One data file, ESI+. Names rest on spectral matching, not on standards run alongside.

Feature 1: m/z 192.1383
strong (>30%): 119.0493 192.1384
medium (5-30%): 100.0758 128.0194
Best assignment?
The ion is C12H18NO+. Likely class: Benzene and substituted derivatives. Retention time: 9.3 min.
Assigned peaks: 100.0758: C5H10NO+; 119.0493: C8H7O+; 192.1384: C12H18NO+ (precursor)

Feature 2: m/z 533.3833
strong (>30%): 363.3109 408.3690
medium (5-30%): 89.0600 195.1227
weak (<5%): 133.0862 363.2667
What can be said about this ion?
Unknown. Retention time: 9.4 min.

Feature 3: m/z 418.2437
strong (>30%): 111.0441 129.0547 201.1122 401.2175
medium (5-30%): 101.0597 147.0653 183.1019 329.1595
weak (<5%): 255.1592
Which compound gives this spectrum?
C20H32O8, [M+NH4]+: (AA-BD)2 cylic or an isomer (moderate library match). O=C1CCCCC(=O)OCCCCOC(=O)CCCCC(=O)OCCCCO1. Retention time: 9.4 min.
Assigned peaks: 101.0597: C5H9O2+; 111.0441: C6H7O2+; 129.0547: C6H9O3+; 147.0653: C6H11O4+; 183.1019: C10H15O3+; 201.1122: C10H17O4+; 255.1592: C14H23O4+; 401.2175: C20H33O8+

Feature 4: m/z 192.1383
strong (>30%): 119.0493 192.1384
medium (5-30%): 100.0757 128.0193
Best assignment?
The ion is C12H18NO+. Retention time: 9.4 min.
Assigned peaks: 100.0757: C5H10NO+; 119.0493: C8H7O+; 192.1384: C12H18NO+ (precursor)

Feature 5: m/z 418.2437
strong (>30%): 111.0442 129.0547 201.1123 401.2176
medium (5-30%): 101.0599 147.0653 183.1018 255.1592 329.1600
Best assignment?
Formula C20H32O8, ion [M+NH4]+. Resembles (AA-BD)2 cylic (O=C1CCCCC(=O)OCCCCOC(=O)CCCCC(=O)OCCCCO1) but not peak for peak; possibly an isomer. Retention time: 9.5 min.
Assigned peaks: 101.0599: C5H9O2+; 111.0442: C6H7O2+; 129.0547: C6H9O3+; 147.0653: C6H11O4+; 183.1018: C10H15O3+; 201.1123: C10H17O4+; 255.1592: C14H23O4+; 401.2176: C20H33O8+

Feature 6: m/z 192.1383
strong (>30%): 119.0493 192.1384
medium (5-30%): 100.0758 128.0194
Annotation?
The ion is C12H18NO+. Likely class: Benzene and substituted derivatives. Retention time: 9.5 min.
Assigned peaks: 100.0758: C5H10NO+; 119.0493: C8H7O+; 192.1384: C12H18NO+ (precursor)

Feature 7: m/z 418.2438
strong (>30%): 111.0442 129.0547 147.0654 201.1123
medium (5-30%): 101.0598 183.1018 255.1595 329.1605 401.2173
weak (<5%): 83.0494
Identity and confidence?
[M+NH4]+ of C20H32O8. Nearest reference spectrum (AA-BD)2 cylic, C1CCCC(=O)OCCCCOC(=O)CCCCC(=O)OCCCCOC1=O; the fit is partial, so an isomer is as likely. Retention time: 9.6 min.
Assigned peaks: 83.0494: C5H7O+; 101.0598: C5H9O2+; 111.0442: C6H7O2+; 129.0547: C6H9O3+; 147.0654: C6H11O4+; 183.1018: C10H15O3+; 201.1123: C10H17O4+; 255.1595: C14H23O4+; 401.2173: C20H33O8+

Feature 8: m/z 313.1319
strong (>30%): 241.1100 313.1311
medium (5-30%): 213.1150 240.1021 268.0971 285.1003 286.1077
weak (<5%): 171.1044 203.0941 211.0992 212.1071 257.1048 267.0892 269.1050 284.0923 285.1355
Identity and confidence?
Unknown. Retention time: 9.6 min.

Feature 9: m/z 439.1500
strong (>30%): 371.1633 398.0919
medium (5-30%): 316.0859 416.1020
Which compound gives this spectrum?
No confident match or formula. Retention time: 9.6 min.

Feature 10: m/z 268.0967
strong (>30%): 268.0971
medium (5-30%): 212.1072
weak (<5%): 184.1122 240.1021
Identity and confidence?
The ion is C16H14NO3+. Retention time: 9.7 min.
Possible structures (probability): Coumarin 343, O=C(O)c1cc2cc3c4c(c2oc1=O)CCCN4CCC3 as [M+H-H2O]+ (30%); Cc1cc(=O)oc2c1c(=O)n1c3c(cccc23)CCC1 as [M+H]+ (4%); other (66%)
Assigned peaks: 184.1122: C13H14N+; 212.1072: C14H14NO+; 240.1021: C15H14NO2+; 268.0971: C16H14NO3+ (precursor)

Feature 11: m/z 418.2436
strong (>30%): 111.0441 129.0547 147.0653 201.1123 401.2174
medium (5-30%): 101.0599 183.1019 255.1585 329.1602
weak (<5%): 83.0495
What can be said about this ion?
Formula C20H32O8, ion [M+NH4]+. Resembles (AA-BD)2 cylic (O=C1CCCCC(=O)OCCCCOC(=O)CCCCC(=O)OCCCCO1) but not peak for peak; possibly an isomer. Retention time: 9.7 min.
Assigned peaks: 83.0495: C5H7O+; 101.0599: C5H9O2+; 111.0441: C6H7O2+; 129.0547: C6H9O3+; 147.0653: C6H11O4+; 183.1019: C10H15O3+; 201.1123: C10H17O4+; 255.1585: C14H23O4+; 401.2174: C20H33O8+

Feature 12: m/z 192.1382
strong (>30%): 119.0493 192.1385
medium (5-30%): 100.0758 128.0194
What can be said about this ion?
The ion is C12H18NO+. Retention time: 9.7 min.
Assigned peaks: 100.0758: C5H10NO+; 119.0493: C8H7O+; 192.1385: C12H18NO+ (precursor)

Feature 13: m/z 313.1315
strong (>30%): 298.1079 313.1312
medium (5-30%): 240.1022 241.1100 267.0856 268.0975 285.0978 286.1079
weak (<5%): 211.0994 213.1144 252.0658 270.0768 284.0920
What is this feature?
Not annotated. Retention time: 9.7 min.

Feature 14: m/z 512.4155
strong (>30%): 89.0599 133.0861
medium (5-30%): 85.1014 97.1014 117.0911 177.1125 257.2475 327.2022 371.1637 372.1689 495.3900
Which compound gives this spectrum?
The ion is C26H58NO8+. Retention time: 9.7 min.
Assigned peaks: 85.1014: C6H13+; 89.0599: C4H9O2+; 97.1014: C7H13+; 117.0911: C6H13O2+; 133.0861: C6H13O3+; 177.1125: C8H17O4+; 257.2475: C16H33O2+; 327.2022: C14H31O8+; 495.3900: C26H55O8+

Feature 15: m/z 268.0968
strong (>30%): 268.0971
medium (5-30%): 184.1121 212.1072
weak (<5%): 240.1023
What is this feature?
The ion is C16H14NO3+. Retention time: 9.8 min.
Possible structures (probability): Coumarin 343, O=C(O)c1cc2cc3c4c(c2oc1=O)CCCN4CCC3 as [M+H-H2O]+ (30%); Cc1cc(=O)oc2c1c(=O)n1c3c(cccc23)CCC1 as [M+H]+ (4%); other (66%)
Assigned peaks: 184.1121: C13H14N+; 212.1072: C14H14NO+; 240.1023: C15H14NO2+; 268.0971: C16H14NO3+ (precursor)

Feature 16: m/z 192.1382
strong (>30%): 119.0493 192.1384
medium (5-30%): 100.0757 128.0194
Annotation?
The ion is C12H18NO+. Likely class: Benzene and substituted derivatives. Retention time: 9.8 min.
Assigned peaks: 100.0757: C5H10NO+; 119.0493: C8H7O+; 192.1384: C12H18NO+ (precursor)

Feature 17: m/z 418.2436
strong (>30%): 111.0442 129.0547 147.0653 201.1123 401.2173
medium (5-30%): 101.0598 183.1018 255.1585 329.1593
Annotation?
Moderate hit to (AA-BD)2 cylic, O=C1CCCCC(=O)OCCCCOC(=O)CCCCC(=O)OCCCCO1; C20H32O8 as [M+NH4]+. The formula is firmer than the structure. Retention time: 9.8 min.
Assigned peaks: 101.0598: C5H9O2+; 111.0442: C6H7O2+; 129.0547: C6H9O3+; 147.0653: C6H11O4+; 183.1018: C10H15O3+; 201.1123: C10H17O4+; 255.1585: C14H23O4+; 401.2173: C20H33O8+

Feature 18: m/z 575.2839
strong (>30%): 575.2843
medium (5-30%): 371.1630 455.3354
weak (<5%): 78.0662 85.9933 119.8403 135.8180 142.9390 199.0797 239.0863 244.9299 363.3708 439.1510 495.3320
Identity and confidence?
No confident match or formula. Retention time: 9.8 min.

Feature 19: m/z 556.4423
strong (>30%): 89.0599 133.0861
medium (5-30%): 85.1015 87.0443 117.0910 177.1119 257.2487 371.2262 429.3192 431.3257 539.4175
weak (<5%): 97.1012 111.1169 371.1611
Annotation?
The ion is C28H62NO9+. Likely class: Organooxygen compounds. Retention time: 9.8 min.
Assigned peaks: 85.1015: C6H13+; 87.0443: C4H7O2+; 89.0599: C4H9O2+; 97.1012: C7H13+; 111.1169: C8H15+; 117.0910: C6H13O2+; 133.0861: C6H13O3+; 177.1119: C8H17O4+; 257.2487: C16H33O2+; 371.2262: C16H35O9+; 539.4175: C28H59O9+

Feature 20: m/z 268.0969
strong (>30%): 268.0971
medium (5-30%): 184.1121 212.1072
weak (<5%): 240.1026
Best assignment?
The ion is C16H14NO3+. Likely class: Coumarins and derivatives. Retention time: 9.9 min.
Possible structures (probability): Coumarin 343, O=C(O)c1cc2cc3c4c(c2oc1=O)CCCN4CCC3 as [M+H-H2O]+ (30%); Cc1cc(=O)oc2c1c(=O)n1c3c(cccc23)CCC1 as [M+H]+ (4%); other (66%)
Assigned peaks: 184.1121: C13H14N+; 212.1072: C14H14NO+; 240.1026: C15H14NO2+; 268.0971: C16H14NO3+ (precursor)

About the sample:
Mass spectrometer: Q Exactive
Study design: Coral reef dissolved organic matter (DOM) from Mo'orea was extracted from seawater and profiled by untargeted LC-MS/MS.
Sample: run type: pooled QC; method: Q Exactive LC-MS/MS, PPL extract
Dataset: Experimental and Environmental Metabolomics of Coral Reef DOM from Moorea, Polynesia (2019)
